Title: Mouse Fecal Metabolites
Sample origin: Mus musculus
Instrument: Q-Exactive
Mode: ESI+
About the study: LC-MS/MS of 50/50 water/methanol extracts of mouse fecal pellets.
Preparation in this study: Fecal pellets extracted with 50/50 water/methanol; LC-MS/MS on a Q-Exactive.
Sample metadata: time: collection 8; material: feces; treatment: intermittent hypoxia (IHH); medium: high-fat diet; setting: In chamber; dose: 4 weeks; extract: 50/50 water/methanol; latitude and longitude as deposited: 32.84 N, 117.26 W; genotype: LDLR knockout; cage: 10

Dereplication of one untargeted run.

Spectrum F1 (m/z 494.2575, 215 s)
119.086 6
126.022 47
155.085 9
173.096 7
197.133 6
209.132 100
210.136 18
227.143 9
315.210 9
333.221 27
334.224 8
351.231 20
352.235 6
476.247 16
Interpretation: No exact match. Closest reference: a known compound, CC(CCC(=O)NCCS(=O)(=O)O)C1CCC2C3C=CC4CC(=O)CCC4(C)C3CC(O)C12C ([M+H]+ 496.2727), shifted by -2.0157 (-H2). Ion C26H40NO6S+, neutral C26H39NO6S. The scaffold is a hypothesis.
Assigned peaks: 119.086 = C9H11+; 126.022 = C2H8NO3S+; 155.085 = C12H11+; 173.096 = C12H13O+; 197.133 = C15H17+; 209.132 = C16H17+; 227.143 = C16H19O+; 315.210 = C24H27+; 333.221 = C24H29O+; 351.231 = C24H31O2+; 476.247 = C26H38NO5S+

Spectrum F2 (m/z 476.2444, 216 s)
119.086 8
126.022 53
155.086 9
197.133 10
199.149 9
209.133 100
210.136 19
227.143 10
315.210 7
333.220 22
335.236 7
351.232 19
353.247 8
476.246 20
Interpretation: Composition C26H38NO5S+; not identified further. Class: Steroids and steroid derivatives. Confidence 0.95.
Assigned peaks: 119.086 = C9H11+; 126.022 = C2H8NO3S+; 155.086 = C12H11+; 197.133 = C15H17+; 199.149 = C15H19+; 209.133 = C16H17+; 227.143 = C16H19O+; 315.210 = C24H27+; 333.220 = C24H29O+; 335.236 = C24H31O+; 351.232 = C24H31O2+; 353.247 = C24H33O2+; 476.246 = C26H38NO5S+ (precursor)

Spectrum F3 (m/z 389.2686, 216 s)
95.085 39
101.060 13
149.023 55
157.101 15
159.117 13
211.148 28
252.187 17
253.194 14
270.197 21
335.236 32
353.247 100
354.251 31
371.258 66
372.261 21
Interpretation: Composition C24H37O4+; not identified further. Class: Steroids and steroid derivatives. Confidence 1.00.
Assigned peaks: 95.085 = C7H11+; 101.060 = C5H9O2+; 149.023 = C8H5O3+; 157.101 = C12H13+; 159.117 = C12H15+; 211.148 = C16H19+; 252.187 = C19H24+•; 253.194 = C19H25+; 270.197 = C19H26O+•; 335.236 = C24H31O+; 353.247 = C24H33O2+; 371.258 = C24H35O3+

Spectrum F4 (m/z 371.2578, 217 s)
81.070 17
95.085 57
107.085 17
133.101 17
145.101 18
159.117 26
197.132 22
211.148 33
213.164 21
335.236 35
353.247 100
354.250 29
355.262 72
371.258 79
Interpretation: Composition C24H35O3+; not identified further. Class: Steroids and steroid derivatives. Confidence 1.00.
Assigned peaks: 81.070 = C6H9+; 95.085 = C7H11+; 107.085 = C8H11+; 133.101 = C10H13+; 145.101 = C11H13+; 159.117 = C12H15+; 197.132 = C15H17+; 211.148 = C16H19+; 213.164 = C16H21+; 335.236 = C24H31O+; 353.247 = C24H33O2+; 371.258 = C24H35O3+ (precursor)

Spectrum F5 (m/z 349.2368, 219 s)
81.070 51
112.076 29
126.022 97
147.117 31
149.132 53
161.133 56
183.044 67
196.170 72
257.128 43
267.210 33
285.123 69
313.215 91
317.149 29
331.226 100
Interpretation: Composition C21H33O4+; not identified further. Confidence 0.98.
Assigned peaks: 81.070 = C6H9+; 147.117 = C11H15+; 149.132 = C11H17+; 161.133 = C12H17+; 267.210 = C20H27+; 313.215 = C21H29O2+; 331.226 = C21H31O3+
Possible structures for C21H32O4 [M+H]+ (probability): Alfadolone, CC12CC(=O)C3C(CCC4CC(O)CCC43C)C1CCC2C(=O)CO: 8%; CC(=O)C1(O)CCC2C3CCC4CC(O)CCC4(C)C3C(=O)CC21C: 4%; CC12CCC(O)CC1CCC1C2C(=O)CC2(C)C1CCC(=O)C2(C)O: 4%; none of these: 84%

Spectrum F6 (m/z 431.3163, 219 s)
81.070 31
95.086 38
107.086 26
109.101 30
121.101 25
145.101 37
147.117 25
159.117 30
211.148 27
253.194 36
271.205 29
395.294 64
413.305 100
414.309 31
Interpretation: Composition C27H43O4+; not identified further. Class: Steroids and steroid derivatives. Confidence 1.00.
Assigned peaks: 81.070 = C6H9+; 95.086 = C7H11+; 107.086 = C8H11+; 109.101 = C8H13+; 121.101 = C9H13+; 145.101 = C11H13+; 147.117 = C11H15+; 159.117 = C12H15+; 211.148 = C16H19+; 253.194 = C19H25+; 271.205 = C19H27O+; 395.294 = C27H39O2+; 413.305 = C27H41O3+

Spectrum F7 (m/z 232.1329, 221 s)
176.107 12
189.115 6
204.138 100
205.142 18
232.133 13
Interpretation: Composition C14H18NO2+; not identified further. Confidence 1.00.
Assigned peaks: 176.107 = C11H14NO+; 204.138 = C13H18NO+; 232.133 = C14H18NO2+ (precursor)

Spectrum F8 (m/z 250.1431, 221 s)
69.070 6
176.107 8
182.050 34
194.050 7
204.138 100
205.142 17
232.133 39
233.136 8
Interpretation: Composition C14H20NO3+; not identified further. Confidence 1.00.
Assigned peaks: 69.070 = C5H9+; 176.107 = C11H14NO+; 204.138 = C13H18NO+; 232.133 = C14H18NO2+

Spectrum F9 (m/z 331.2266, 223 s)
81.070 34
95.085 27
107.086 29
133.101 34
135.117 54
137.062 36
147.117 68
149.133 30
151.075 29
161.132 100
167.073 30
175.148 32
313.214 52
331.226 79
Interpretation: Composition C21H31O3+; not identified further. Class: Steroids and steroid derivatives. Confidence 0.99.
Assigned peaks: 81.070 = C6H9+; 95.085 = C7H11+; 107.086 = C8H11+; 133.101 = C10H13+; 135.117 = C10H15+; 147.117 = C11H15+; 149.133 = C11H17+; 151.075 = C9H11O2+; 161.132 = C12H17+; 175.148 = C13H19+; 313.214 = C21H29O2+; 331.226 = C21H31O3+ (precursor)

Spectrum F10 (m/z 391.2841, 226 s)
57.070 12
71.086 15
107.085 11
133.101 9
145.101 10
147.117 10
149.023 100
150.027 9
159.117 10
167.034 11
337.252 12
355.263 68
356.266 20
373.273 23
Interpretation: Composition C24H39O4+; not identified further. Class: Steroids and steroid derivatives. Confidence 1.00.
Assigned peaks: 57.070 = C4H9+; 71.086 = C5H11+; 107.085 = C8H11+; 133.101 = C10H13+; 145.101 = C11H13+; 147.117 = C11H15+; 149.023 = C8H5O3+; 159.117 = C12H15+; 167.034 = C8H7O4+; 337.252 = C24H33O+; 355.263 = C24H35O2+; 373.273 = C24H37O3+

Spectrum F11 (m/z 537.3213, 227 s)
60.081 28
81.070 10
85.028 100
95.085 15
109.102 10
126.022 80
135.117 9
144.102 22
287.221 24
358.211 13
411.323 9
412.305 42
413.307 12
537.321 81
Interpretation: Likely formula C25H48N2O8S ([M+H]+, ion C25H49N2O8S+). Class: Fatty Acyls. Confidence 0.97.
Assigned peaks: 60.081 = C3H10N+; 81.070 = C6H9+; 85.028 = C4H5O2+; 95.085 = C7H11+; 126.022 = C2H8NO3S+; 135.117 = C10H15+; 144.102 = C7H14NO2+; 287.221 = C16H31O4+; 358.211 = C17H30N2O6+•; 411.323 = C23H43N2O4+; 412.305 = C23H42NO5+; 537.321 = C25H49N2O8S+ (precursor)
Possible structures for C25H48N2O8S [M+H]+ (probability): C[N+](C)(C)CC(CC(=O)[O-])OC(=O)CCCCCCCCCCCCCCC(=O)NCCS(=O)(=O)O (in silico): 21%; none of these: 79%

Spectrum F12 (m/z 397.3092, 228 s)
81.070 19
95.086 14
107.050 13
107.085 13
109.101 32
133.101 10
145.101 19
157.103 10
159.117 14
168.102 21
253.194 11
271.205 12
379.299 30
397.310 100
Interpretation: Composition C27H41O2+; not identified further. Class: Steroids and steroid derivatives. Confidence 1.00.
Assigned peaks: 81.070 = C6H9+; 95.086 = C7H11+; 107.050 = C7H7O+; 107.085 = C8H11+; 109.101 = C8H13+; 133.101 = C10H13+; 145.101 = C11H13+; 159.117 = C12H15+; 253.194 = C19H25+; 271.205 = C19H27O+; 379.299 = C27H39O+; 397.310 = C27H41O2+ (precursor)
